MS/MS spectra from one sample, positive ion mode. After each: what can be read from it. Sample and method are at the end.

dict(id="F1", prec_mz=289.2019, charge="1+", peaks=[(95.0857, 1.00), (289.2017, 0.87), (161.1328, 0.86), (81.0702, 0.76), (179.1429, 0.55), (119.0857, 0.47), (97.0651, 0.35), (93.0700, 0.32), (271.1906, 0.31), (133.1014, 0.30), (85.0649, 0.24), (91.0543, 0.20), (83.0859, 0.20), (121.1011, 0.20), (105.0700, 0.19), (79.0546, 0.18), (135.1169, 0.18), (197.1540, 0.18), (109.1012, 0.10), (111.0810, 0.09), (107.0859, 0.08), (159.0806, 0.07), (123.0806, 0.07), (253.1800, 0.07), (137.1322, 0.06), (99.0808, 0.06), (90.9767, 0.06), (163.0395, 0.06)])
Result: C15H29O5+; most likely C15H28O5 as [M+H]+. No structure assigned. Eluted at 2.7 min.
Peak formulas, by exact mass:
- 79.0546: C6H7+
- 81.0702: C6H9+
- 83.0859: C6H11+
- 85.0649: C5H9O+
- 91.0543: C7H7+ loss of C8H22O5
- 93.0700: C7H9+ loss of C8H20O5
- 95.0857: C7H11+ loss of C8H18O5
- 97.0651: C6H9O+ loss of C9H20O4
- 99.0808: C6H11O+ loss of C9H18O4
- 105.0700: C8H9+ loss of C7H20O5
- 107.0859: C8H11+ loss of C7H18O5
- 109.1012: C8H13+ loss of C7H16O5
- 111.0810: C7H11O+ loss of C8H18O4
- 119.0857: C9H11+ loss of C6H18O5
- 123.0806: C8H11O+ loss of C7H18O4
- 133.1014: C10H13+ loss of C5H16O5
- 135.1169: C10H15+ loss of C5H14O5
- 137.1322: C10H17+ loss of C5H12O5
- 161.1328: C12H17+ loss of C3H12O5
- 179.1429: C12H19O+ loss of C3H10O4
- 197.1540: C12H21O2+ loss of C3H8O3
- 253.1800: C15H25O3+ loss of 2 H2O
- 271.1906: C15H27O4+ loss of H2O
- 289.2017: precursor

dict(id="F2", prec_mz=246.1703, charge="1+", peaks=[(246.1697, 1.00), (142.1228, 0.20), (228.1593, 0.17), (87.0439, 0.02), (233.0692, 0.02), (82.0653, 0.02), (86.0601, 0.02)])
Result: The ion is C12H24NO4+. Eluted at 2.8 min.
Peak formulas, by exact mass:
- 82.0653: C5H8N+ loss of C7H16O4
- 86.0601: C4H8NO+ loss of C8H16O3
- 87.0439: C4H7O2+ loss of C8H17NO2
- 142.1228: C8H16NO+ loss of C4H8O3
- 228.1593: C12H22NO3+ loss of H2O
- 246.1697: precursor

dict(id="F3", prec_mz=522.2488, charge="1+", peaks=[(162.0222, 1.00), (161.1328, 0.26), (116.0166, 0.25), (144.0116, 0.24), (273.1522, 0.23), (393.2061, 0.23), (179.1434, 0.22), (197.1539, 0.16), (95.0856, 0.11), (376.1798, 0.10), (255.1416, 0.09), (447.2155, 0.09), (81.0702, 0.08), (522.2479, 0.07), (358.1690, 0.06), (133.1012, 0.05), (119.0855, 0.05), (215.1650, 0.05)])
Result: C22H40N3O9S+; most likely C22H39N3O9S as [M+H]+. No structure assigned. Class: Carboxylic acids and derivatives. Eluted at 2.8 min.
Structure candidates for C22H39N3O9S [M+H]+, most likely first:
- NC(CCC(=O)NC(CSC(CCCCCCCCCO)CC(=O)O)C(=O)NCC(=O)O)C(=O)O (in silico): 0.17
- other: 0.83
Peak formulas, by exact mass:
- 81.0702: C6H9+
- 95.0856: C7H11+
- 116.0166: C4H6NOS+
- 119.0855: C9H11+
- 133.1012: C10H13+
- 144.0116: C5H6NO2S+
- 161.1328: C12H17+
- 162.0222: C5H8NO3S+
- 179.1434: C12H19O+
- 197.1539: C12H21O2+
- 215.1650: C12H23O3+
- 255.1416: C14H23O2S+
- 273.1522: C14H25O3S+
- 358.1690: C17H28NO5S+ loss of C5H12N2O4
- 376.1798: C17H30NO6S+ loss of C5H10N2O3
- 393.2061: C17H33N2O6S+ loss of C5H7NO3
- 447.2155: C20H35N2O7S+ loss of C2H5NO2
- 522.2479: precursor

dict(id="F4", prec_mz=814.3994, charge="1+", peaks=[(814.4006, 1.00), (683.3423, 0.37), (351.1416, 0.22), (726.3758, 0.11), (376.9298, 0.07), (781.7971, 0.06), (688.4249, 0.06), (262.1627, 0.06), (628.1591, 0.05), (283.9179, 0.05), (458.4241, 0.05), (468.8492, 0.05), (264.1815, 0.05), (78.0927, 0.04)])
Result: No annotation. Eluted at 2.8 min.

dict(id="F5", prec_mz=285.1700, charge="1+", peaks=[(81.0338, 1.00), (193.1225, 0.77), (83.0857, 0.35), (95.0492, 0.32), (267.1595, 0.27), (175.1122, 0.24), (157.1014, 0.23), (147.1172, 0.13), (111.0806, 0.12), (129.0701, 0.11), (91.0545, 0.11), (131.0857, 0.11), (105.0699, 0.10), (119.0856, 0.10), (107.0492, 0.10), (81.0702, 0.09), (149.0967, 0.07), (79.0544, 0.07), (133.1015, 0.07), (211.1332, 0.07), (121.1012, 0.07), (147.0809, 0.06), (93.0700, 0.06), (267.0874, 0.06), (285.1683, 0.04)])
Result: The ion is C15H25O5+. Eluted at 2.8 min.
Peak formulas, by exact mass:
- 79.0544: C6H7+
- 81.0338: C5H5O+
- 81.0702: C6H9+
- 83.0857: C6H11+
- 91.0545: C7H7+ loss of C8H18O5
- 93.0700: C7H9+ loss of C8H16O5
- 95.0492: C6H7O+ loss of C9H18O4
- 105.0699: C8H9+ loss of C7H16O5
- 107.0492: C7H7O+ loss of C8H18O4
- 111.0806: C7H11O+ loss of C8H14O4
- 119.0856: C9H11+ loss of C6H14O5
- 129.0701: C10H9+ loss of C5H16O5
- 131.0857: C10H11+ loss of C5H14O5
- 133.1015: C10H13+ loss of C5H12O5
- 147.0809: C10H11O+ loss of C5H14O4
- 147.1172: C11H15+ loss of C4H10O5
- 149.0967: C10H13O+ loss of C5H12O4
- 157.1014: C12H13+ loss of C3H12O5
- 175.1122: C12H15O+ loss of C3H10O4
- 193.1225: C12H17O2+ loss of C3H8O3
- 211.1332: C12H19O3+ loss of C3H6O2
- 267.1595: C15H23O4+ loss of H2O
- 285.1683: precursor

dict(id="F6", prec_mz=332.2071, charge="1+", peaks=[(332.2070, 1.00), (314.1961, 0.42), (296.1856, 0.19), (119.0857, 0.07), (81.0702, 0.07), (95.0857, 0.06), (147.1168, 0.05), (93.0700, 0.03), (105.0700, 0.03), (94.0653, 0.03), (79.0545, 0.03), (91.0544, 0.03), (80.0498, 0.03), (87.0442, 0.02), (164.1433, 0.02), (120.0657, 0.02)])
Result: The ion is C16H30NO6+. Eluted at 2.9 min.
Peak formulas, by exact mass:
- 79.0545: C6H7+
- 80.0498: C5H6N+
- 81.0702: C6H9+
- 87.0442: C4H7O2+
- 91.0544: C7H7+
- 93.0700: C7H9+
- 94.0653: C6H8N+
- 95.0857: C7H11+
- 105.0700: C8H9+
- 119.0857: C9H11+
- 120.0657: C4H10NO3+
- 147.1168: C11H15+ loss of C5H15NO6
- 164.1433: C11H18N+ loss of C5H12O6
- 296.1856: C16H26NO4+ loss of 2 H2O
- 314.1961: C16H28NO5+ loss of H2O
- 332.2070: precursor

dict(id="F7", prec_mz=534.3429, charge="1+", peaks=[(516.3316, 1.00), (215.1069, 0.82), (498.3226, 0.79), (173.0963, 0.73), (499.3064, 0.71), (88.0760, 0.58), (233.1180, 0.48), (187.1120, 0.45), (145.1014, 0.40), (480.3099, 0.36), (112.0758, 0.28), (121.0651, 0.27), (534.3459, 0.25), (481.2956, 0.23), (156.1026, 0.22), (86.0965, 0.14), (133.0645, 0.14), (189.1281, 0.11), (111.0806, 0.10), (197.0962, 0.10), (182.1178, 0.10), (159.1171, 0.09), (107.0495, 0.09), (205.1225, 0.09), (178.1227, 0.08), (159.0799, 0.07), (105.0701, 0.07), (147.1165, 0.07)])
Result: The ion is C30H48NO7+. Eluted at 2.9 min.
Peak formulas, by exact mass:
- 86.0965: C5H12N+
- 88.0760: C4H10NO+
- 105.0701: C8H9+
- 107.0495: C7H7O+
- 111.0806: C7H11O+
- 112.0758: C6H10NO+
- 121.0651: C8H9O+
- 133.0645: C9H9O+
- 145.1014: C11H13+
- 147.1165: C11H15+
- 156.1026: C8H14NO2+
- 159.0799: C11H11O+
- 159.1171: C12H15+
- 173.0963: C12H13O+
- 178.1227: C11H16NO+
- 182.1178: C10H16NO2+
- 187.1120: C13H15O+
- 189.1281: C13H17O+
- 197.0962: C14H13O+
- 205.1225: C13H17O2+
- 215.1069: C14H15O2+
- 233.1180: C14H17O3+
- 480.3099: C30H42NO4+ loss of 3 H2O
- 481.2956: C30H41O5+ loss of 2 H2O + NH3
- 498.3226: C30H44NO5+ loss of 2 H2O
- 499.3064: C30H43O6+ loss of H2O + NH3
- 516.3316: C30H46NO6+ loss of H2O
- 534.3459: precursor

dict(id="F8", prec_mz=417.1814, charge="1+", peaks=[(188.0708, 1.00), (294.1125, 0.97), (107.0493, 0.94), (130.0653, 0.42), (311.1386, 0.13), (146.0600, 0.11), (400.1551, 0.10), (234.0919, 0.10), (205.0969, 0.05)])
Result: C25H25N2O4+; most likely C25H24N2O4 as [M+H]+. No structure assigned. Eluted at 2.9 min.
Peak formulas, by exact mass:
- 107.0493: C7H7O+
- 130.0653: C9H8N+
- 146.0600: C9H8NO+
- 188.0708: C11H10NO2+
- 205.0969: C11H13N2O2+
- 234.0919: C16H12NO+ loss of C9H13NO3
- 294.1125: C18H16NO3+ loss of C7H9NO
- 311.1386: C18H19N2O3+ loss of C7H6O
- 400.1551: C25H22NO4+ loss of NH3

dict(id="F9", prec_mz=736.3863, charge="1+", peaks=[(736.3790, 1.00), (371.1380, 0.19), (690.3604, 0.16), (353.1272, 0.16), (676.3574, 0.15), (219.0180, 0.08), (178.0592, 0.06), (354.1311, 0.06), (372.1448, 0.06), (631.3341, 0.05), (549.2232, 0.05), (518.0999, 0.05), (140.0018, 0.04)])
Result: Unassigned. Eluted at 3.0 min.

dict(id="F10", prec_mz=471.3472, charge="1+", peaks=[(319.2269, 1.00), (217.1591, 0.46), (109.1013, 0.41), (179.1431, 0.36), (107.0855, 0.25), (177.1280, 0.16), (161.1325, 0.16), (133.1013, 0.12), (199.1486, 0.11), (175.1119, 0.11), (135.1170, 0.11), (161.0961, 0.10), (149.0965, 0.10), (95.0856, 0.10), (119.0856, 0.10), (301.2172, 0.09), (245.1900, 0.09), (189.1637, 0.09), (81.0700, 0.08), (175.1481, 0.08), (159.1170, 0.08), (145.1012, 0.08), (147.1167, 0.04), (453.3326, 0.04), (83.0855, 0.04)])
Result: The ion is C30H47O4+. Eluted at 3.0 min.
Peak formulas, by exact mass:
- 81.0700: C6H9+
- 83.0855: C6H11+
- 95.0856: C7H11+
- 107.0855: C8H11+
- 109.1013: C8H13+
- 119.0856: C9H11+
- 133.1013: C10H13+
- 135.1170: C10H15+
- 145.1012: C11H13+
- 147.1167: C11H15+
- 149.0965: C10H13O+
- 159.1170: C12H15+
- 161.0961: C11H13O+
- 161.1325: C12H17+
- 175.1119: C12H15O+
- 175.1481: C13H19+
- 177.1280: C12H17O+
- 179.1431: C12H19O+
- 189.1637: C14H21+
- 199.1486: C15H19+
- 217.1591: C15H21O+
- 245.1900: C17H25O+
- 301.2172: C20H29O2+ loss of C10H18O2
- 319.2269: C20H31O3+ loss of C10H16O

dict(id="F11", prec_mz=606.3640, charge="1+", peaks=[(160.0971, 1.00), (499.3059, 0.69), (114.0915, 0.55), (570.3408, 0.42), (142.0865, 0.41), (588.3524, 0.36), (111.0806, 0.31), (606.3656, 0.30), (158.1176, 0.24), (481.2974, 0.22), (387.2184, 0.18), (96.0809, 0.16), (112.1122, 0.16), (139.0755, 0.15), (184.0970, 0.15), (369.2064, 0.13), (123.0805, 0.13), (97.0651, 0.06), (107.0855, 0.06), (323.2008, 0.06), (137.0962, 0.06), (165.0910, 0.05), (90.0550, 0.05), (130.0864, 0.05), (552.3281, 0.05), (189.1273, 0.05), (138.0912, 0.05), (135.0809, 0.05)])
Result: C33H52NO9+; most likely C33H51NO9 as [M+H]+. No structure assigned. Class: Steroids and steroid derivatives. Eluted at 3.0 min.
Peak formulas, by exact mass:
- 90.0550: C3H8NO2+
- 96.0809: C6H10N+
- 97.0651: C6H9O+
- 107.0855: C8H11+
- 111.0806: C7H11O+
- 112.1122: C7H14N+
- 114.0915: C6H12NO+
- 123.0805: C8H11O+
- 130.0864: C6H12NO2+
- 135.0809: C9H11O+
- 137.0962: C9H13O+
- 138.0912: C8H12NO+
- 139.0755: C8H11O2+
- 142.0865: C7H12NO2+
- 158.1176: C8H16NO2+
- 160.0971: C7H14NO3+
- 165.0910: C10H13O2+
- 184.0970: C9H14NO3+
- 189.1273: C13H17O+
- 323.2008: C22H27O2+
- 369.2064: C23H29O4+
- 387.2184: C23H31O5+
- 481.2974: C30H41O5+ loss of C3H11NO4
- 499.3059: C30H43O6+ loss of C3H9NO3
- 570.3408: C33H48NO7+ loss of 2 H2O
- 588.3524: C33H50NO8+ loss of H2O
- 606.3656: precursor

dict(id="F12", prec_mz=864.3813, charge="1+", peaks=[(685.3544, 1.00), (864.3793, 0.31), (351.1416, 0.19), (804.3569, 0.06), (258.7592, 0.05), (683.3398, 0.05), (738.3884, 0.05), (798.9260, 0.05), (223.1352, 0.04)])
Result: Unassigned. Eluted at 3.0 min.

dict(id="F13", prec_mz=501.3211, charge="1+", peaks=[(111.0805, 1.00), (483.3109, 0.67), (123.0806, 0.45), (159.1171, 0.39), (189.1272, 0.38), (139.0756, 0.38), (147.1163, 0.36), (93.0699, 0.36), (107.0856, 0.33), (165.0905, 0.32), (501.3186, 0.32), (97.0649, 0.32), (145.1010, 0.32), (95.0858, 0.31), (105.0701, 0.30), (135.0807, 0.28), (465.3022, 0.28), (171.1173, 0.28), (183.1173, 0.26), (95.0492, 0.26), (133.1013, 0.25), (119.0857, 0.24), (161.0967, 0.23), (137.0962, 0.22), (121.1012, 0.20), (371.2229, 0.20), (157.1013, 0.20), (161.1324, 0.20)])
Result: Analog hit: 3-Epi-Isocucurbitacin D | CC(C)(O)C=CC(=O)C(C)(O)C1C(O)CC2(C)C3CC=C4C(CC(=O)C(O)C4(C)C)C3(C)C(=O)CC12C | [M+H-H2O]+ | delta +2.0157 | +H2. Ion formula C30H45O6+. Probably two more hydrogens (a reduced form); the site is not known. Treat the relationship as a lead only. Eluted at 3.0 min.
Peak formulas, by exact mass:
- 93.0699: C7H9+
- 95.0492: C6H7O+
- 95.0858: C7H11+
- 97.0649: C6H9O+
- 105.0701: C8H9+
- 107.0856: C8H11+
- 111.0805: C7H11O+
- 119.0857: C9H11+
- 123.0806: C8H11O+
- 133.1013: C10H13+
- 135.0807: C9H11O+
- 137.0962: C9H13O+
- 139.0756: C8H11O2+
- 145.1010: C11H13+
- 147.1163: C11H15+
- 157.1013: C12H13+
- 159.1171: C12H15+
- 161.0967: C11H13O+
- 161.1324: C12H17+
- 165.0905: C10H13O2+
- 171.1173: C13H15+
- 183.1173: C14H15+
- 189.1272: C13H17O+
- 371.2229: C23H31O4+ loss of C7H14O2
- 465.3022: C30H41O4+ loss of 2 H2O
- 483.3109: C30H43O5+ loss of H2O
- 501.3186: precursor

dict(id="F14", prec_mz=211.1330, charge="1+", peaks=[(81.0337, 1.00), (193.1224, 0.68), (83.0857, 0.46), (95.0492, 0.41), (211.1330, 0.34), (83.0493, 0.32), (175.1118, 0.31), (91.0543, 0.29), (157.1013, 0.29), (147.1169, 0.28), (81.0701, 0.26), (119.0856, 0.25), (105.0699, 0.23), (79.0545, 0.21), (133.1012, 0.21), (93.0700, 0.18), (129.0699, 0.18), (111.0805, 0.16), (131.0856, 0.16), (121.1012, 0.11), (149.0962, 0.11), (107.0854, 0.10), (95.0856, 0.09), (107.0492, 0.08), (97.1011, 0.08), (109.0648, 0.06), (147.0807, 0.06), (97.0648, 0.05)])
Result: The ion is C12H19O3+. Eluted at 3.1 min.
Peak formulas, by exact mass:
- 79.0545: C6H7+ loss of C6H12O3
- 81.0337: C5H5O+ loss of C7H14O2
- 81.0701: C6H9+ loss of C6H10O3
- 83.0493: C5H7O+ loss of C7H12O2
- 83.0857: C6H11+ loss of C6H8O3
- 91.0543: C7H7+ loss of C5H12O3
- 93.0700: C7H9+ loss of C5H10O3
- 95.0492: C6H7O+ loss of C6H12O2
- 95.0856: C7H11+ loss of C5H8O3
- 97.0648: C6H9O+ loss of C6H10O2
- 97.1011: C7H13+ loss of C5H6O3
- 105.0699: C8H9+ loss of C4H10O3
- 107.0492: C7H7O+ loss of C5H12O2
- 107.0854: C8H11+ loss of C4H8O3
- 109.0648: C7H9O+ loss of C5H10O2
- 111.0805: C7H11O+ loss of C5H8O2
- 119.0856: C9H11+ loss of C3H8O3
- 129.0699: C10H9+ loss of C2H10O3
- 131.0856: C10H11+ loss of C2H8O3
- 133.1012: C10H13+ loss of C2H6O3
- 147.0807: C10H11O+ loss of C2H8O2
- 147.1169: C11H15+ loss of CH2O2 + H2O
- 149.0962: C10H13O+ loss of C2H6O2
- 157.1013: C12H13+ loss of 3 H2O
- 175.1118: C12H15O+ loss of 2 H2O
- 193.1224: C12H17O2+ loss of H2O
- 211.1330: precursor

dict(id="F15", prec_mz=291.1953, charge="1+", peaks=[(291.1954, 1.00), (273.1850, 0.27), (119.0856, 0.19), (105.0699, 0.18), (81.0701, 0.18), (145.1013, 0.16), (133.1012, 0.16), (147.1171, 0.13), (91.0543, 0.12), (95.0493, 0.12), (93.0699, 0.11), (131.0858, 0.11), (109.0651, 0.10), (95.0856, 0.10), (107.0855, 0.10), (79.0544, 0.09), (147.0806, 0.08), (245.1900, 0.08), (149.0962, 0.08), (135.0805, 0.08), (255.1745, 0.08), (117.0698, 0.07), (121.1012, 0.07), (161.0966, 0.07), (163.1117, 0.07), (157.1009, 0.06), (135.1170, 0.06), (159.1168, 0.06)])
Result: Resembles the [M+H-H2O]+ spectrum of FA 18:4+1O (CCC=CCC1C(=O)C=CC1CCCCCCCC(=O)O, m/z 275.2006); the precursor differs by +O. That gives C18H27O3+. Probably an extra oxygen (hydroxylated or oxidized form); the site is not known. The link is tentative. Eluted at 3.1 min.
Peak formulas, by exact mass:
- 79.0544: C6H7+
- 81.0701: C6H9+
- 91.0543: C7H7+
- 93.0699: C7H9+ loss of C11H18O3
- 95.0493: C6H7O+ loss of C12H20O2
- 95.0856: C7H11+ loss of C11H16O3
- 105.0699: C8H9+ loss of C10H18O3
- 107.0855: C8H11+ loss of C10H16O3
- 109.0651: C7H9O+ loss of C11H18O2
- 117.0698: C9H9+ loss of C9H18O3
- 119.0856: C9H11+ loss of C9H16O3
- 131.0858: C10H11+ loss of C8H16O3
- 133.1012: C10H13+ loss of C8H14O3
- 135.0805: C9H11O+ loss of C9H16O2
- 135.1170: C10H15+ loss of C8H12O3
- 145.1013: C11H13+ loss of C7H14O3
- 147.0806: C10H11O+ loss of C8H16O2
- 147.1171: C11H15+ loss of C7H12O3
- 149.0962: C10H13O+ loss of C8H14O2
- 157.1009: C12H13+ loss of C6H14O3
- 159.1168: C12H15+ loss of C6H12O3
- 161.0966: C11H13O+ loss of C7H14O2
- 163.1117: C11H15O+ loss of C7H12O2
- 255.1745: C18H23O+ loss of 2 H2O
- 273.1850: C18H25O2+ loss of H2O
- 291.1954: precursor

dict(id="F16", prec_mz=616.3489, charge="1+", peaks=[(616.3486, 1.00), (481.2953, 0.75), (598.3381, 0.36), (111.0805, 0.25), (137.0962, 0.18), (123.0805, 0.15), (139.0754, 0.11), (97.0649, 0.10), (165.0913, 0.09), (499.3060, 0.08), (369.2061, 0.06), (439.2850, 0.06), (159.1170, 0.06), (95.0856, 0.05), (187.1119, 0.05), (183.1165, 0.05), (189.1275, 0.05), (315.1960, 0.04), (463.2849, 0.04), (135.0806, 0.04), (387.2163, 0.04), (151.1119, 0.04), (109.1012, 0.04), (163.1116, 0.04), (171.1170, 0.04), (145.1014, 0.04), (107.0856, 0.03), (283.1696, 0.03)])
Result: The ion is best explained as C34H50NO9+. Eluted at 3.1 min.
Peak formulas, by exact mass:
- 95.0856: C7H11+
- 97.0649: C6H9O+
- 107.0856: C8H11+
- 109.1012: C8H13+
- 111.0805: C7H11O+
- 123.0805: C8H11O+
- 135.0806: C9H11O+
- 137.0962: C9H13O+
- 139.0754: C8H11O2+
- 145.1014: C11H13+
- 151.1119: C10H15O+
- 159.1170: C12H15+
- 163.1116: C11H15O+
- 165.0913: C10H13O2+
- 171.1170: C13H15+
- 183.1165: C14H15+
- 187.1119: C13H15O+
- 189.1275: C13H17O+
- 283.1696: C19H23O2+
- 315.1960: C20H27O3+
- 369.2061: C23H29O4+
- 387.2163: C23H31O5+
- 439.2850: C28H39O4+ loss of C6H11NO5
- 463.2849: C30H39O4+ loss of C4H11NO5
- 481.2953: C30H41O5+ loss of C4H9NO4
- 499.3060: C30H43O6+ loss of C4H7NO3
- 598.3381: C34H48NO8+ loss of H2O
- 616.3486: precursor

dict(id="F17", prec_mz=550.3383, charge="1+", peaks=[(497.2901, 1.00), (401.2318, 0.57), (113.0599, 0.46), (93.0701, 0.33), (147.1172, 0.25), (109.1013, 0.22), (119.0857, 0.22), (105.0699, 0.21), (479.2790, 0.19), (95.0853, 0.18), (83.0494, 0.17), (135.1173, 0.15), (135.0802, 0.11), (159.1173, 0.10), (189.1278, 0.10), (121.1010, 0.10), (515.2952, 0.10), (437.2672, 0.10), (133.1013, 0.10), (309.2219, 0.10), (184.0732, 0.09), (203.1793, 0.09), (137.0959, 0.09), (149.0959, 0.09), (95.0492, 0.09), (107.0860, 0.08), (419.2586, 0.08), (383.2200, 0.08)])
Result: C30H48NO8+; most likely C30H44O8 as [M+NH4]+. No structure assigned. Eluted at 3.1 min.
Peak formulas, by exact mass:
- 83.0494: C5H7O+
- 93.0701: C7H9+
- 95.0492: C6H7O+
- 95.0853: C7H11+
- 105.0699: C8H9+
- 107.0860: C8H11+
- 109.1013: C8H13+
- 113.0599: C6H9O2+
- 119.0857: C9H11+
- 133.1013: C10H13+
- 135.0802: C9H11O+
- 135.1173: C10H15+
- 137.0959: C9H13O+
- 147.1172: C11H15+
- 149.0959: C10H13O+
- 159.1173: C12H15+
- 189.1278: C13H17O+
- 203.1793: C15H23+
- 309.2219: C22H29O+
- 401.2318: C24H33O5+ loss of C6H15NO3
- 419.2586: C28H35O3+ loss of C2H13NO5
- 437.2672: C28H37O4+ loss of C2H11NO4
- 479.2790: C30H39O5+ loss of H9NO3
- 497.2901: C30H41O6+ loss of 2 H2O + NH3

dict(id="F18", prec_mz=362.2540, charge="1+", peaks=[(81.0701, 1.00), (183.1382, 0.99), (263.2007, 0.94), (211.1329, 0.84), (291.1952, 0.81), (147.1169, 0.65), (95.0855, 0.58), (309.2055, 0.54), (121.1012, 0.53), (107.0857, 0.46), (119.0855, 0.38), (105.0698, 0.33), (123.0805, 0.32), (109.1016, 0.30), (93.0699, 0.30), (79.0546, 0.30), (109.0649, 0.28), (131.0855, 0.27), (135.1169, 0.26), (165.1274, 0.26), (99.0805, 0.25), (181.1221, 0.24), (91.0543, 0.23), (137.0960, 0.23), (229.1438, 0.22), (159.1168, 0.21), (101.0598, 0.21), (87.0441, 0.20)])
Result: C18H36NO6+; most likely C18H32O6 as [M+NH4]+. No structure assigned. Eluted at 3.1 min.
Peak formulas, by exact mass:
- 79.0546: C6H7+
- 81.0701: C6H9+
- 87.0441: C4H7O2+
- 91.0543: C7H7+
- 93.0699: C7H9+
- 95.0855: C7H11+
- 99.0805: C6H11O+
- 101.0598: C5H9O2+
- 105.0698: C8H9+
- 107.0857: C8H11+
- 109.0649: C7H9O+
- 109.1016: C8H13+
- 119.0855: C9H11+
- 123.0805: C8H11O+
- 131.0855: C10H11+
- 135.1169: C10H15+
- 137.0960: C9H13O+
- 147.1169: C11H15+
- 159.1168: C12H15+
- 165.1274: C11H17O+ loss of C7H19NO5
- 181.1221: C11H17O2+ loss of C7H19NO4
- 183.1382: C11H19O2+ loss of C7H17NO4
- 229.1438: C12H21O4+ loss of C6H15NO2
- 263.2007: C17H27O2+ loss of CH9NO4
- 291.1952: C18H27O3+ loss of H9NO3
- 309.2055: C18H29O4+ loss of 2 H2O + NH3

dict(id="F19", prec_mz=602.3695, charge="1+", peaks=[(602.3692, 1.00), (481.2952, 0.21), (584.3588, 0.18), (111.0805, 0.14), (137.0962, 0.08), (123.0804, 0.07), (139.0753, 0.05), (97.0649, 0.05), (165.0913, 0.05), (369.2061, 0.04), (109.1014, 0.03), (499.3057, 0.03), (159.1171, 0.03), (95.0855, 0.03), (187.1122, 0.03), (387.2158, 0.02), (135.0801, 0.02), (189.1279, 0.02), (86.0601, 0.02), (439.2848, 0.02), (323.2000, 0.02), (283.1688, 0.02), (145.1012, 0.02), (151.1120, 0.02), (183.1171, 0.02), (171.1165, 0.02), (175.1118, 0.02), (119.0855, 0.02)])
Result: The ion is C34H52NO8+. Eluted at 3.1 min.
Peak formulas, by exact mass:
- 86.0601: C4H8NO+
- 95.0855: C7H11+
- 97.0649: C6H9O+
- 109.1014: C8H13+
- 111.0805: C7H11O+
- 119.0855: C9H11+
- 123.0804: C8H11O+
- 135.0801: C9H11O+
- 137.0962: C9H13O+
- 139.0753: C8H11O2+
- 145.1012: C11H13+
- 151.1120: C10H15O+
- 159.1171: C12H15+
- 165.0913: C10H13O2+
- 171.1165: C13H15+
- 175.1118: C12H15O+
- 183.1171: C14H15+
- 187.1122: C13H15O+
- 189.1279: C13H17O+
- 283.1688: C19H23O2+
- 323.2000: C22H27O2+
- 369.2061: C23H29O4+
- 387.2158: C23H31O5+
- 439.2848: C28H39O4+ loss of C6H13NO4
- 481.2952: C30H41O5+ loss of C4H11NO3
- 499.3057: C30H43O6+ loss of C4H9NO2
- 584.3588: C34H50NO7+ loss of H2O
- 602.3692: precursor

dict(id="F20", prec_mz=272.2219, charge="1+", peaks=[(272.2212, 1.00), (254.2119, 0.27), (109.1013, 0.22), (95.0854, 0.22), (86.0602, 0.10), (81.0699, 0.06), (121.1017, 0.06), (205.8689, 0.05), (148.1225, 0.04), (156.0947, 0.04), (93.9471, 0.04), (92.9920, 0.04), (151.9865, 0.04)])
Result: The ion is C15H30NO3+. Eluted at 3.2 min.
Peak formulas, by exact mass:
- 81.0699: C6H9+ loss of C9H21NO3
- 86.0602: C4H8NO+ loss of C11H22O2
- 95.0854: C7H11+ loss of C8H19NO3
- 109.1013: C8H13+ loss of C7H17NO3
- 254.2119: C15H28NO2+ loss of H2O
- 272.2212: precursor

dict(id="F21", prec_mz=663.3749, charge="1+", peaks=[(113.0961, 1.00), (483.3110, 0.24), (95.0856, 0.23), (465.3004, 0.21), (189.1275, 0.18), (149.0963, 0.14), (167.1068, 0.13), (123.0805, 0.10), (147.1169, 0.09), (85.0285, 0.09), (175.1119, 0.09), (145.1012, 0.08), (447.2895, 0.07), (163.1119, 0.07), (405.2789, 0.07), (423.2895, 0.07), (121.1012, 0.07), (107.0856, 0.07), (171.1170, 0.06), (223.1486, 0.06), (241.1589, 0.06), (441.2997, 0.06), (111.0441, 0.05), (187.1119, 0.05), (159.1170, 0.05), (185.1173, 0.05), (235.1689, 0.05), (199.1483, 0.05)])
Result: The ion is C36H55O11+. Class: Steroids and steroid derivatives. Eluted at 3.2 min.
Peak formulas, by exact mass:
- 85.0285: C4H5O2+
- 95.0856: C7H11+
- 107.0856: C8H11+
- 111.0441: C6H7O2+
- 113.0961: C7H13O+
- 123.0805: C8H11O+
- 145.1012: C11H13+
- 147.1169: C11H15+
- 149.0963: C10H13O+
- 159.1170: C12H15+
- 163.1119: C11H15O+
- 167.1068: C10H15O2+
- 171.1170: C13H15+
- 175.1119: C12H15O+
- 185.1173: C10H17O3+
- 187.1119: C13H15O+
- 189.1275: C13H17O+
- 199.1483: C15H19+
- 223.1486: C17H19+
- 235.1689: C15H23O2+
- 241.1589: C17H21O+
- 405.2789: C28H37O2+
- 423.2895: C28H39O3+
- 441.2997: C28H41O4+
- 465.3004: C30H41O4+ loss of C6H14O7
- 483.3110: C30H43O5+ loss of C6H12O6

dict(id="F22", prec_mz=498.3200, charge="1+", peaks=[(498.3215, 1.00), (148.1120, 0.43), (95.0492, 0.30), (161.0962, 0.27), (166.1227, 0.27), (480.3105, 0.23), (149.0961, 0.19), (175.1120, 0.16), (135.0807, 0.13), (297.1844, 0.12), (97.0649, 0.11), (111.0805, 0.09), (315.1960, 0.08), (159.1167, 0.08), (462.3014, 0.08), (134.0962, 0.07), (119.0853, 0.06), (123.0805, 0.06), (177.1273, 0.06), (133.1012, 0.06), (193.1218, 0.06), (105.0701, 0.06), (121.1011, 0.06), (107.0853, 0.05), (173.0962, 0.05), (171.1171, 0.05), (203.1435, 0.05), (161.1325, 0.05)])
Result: Formula only (level 4): ion C30H44NO5+; adduct uncertain. Eluted at 3.2 min.
Peak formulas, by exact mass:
- 95.0492: C6H7O+
- 97.0649: C6H9O+
- 105.0701: C8H9+
- 107.0853: C8H11+
- 111.0805: C7H11O+
- 119.0853: C9H11+
- 123.0805: C8H11O+
- 133.1012: C10H13+
- 134.0962: C9H12N+
- 135.0807: C9H11O+
- 148.1120: C10H14N+
- 149.0961: C10H13O+
- 159.1167: C12H15+
- 161.0962: C11H13O+
- 161.1325: C12H17+
- 166.1227: C10H16NO+
- 171.1171: C13H15+
- 173.0962: C12H13O+
- 175.1120: C12H15O+
- 177.1273: C12H17O+
- 193.1218: C12H17O2+
- 203.1435: C14H19O+
- 297.1844: C20H25O2+
- 315.1960: C20H27O3+ loss of C10H17NO2
- 462.3014: C30H40NO3+ loss of 2 H2O
- 480.3105: C30H42NO4+ loss of H2O
- 498.3215: precursor

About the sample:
Species: Cucumis melo
Mass spectrometer: Q Exactive
Run details: material: root, start section; time: 5 days
Project: bacterized roots
Keywords: Bacterized melon roots
Repository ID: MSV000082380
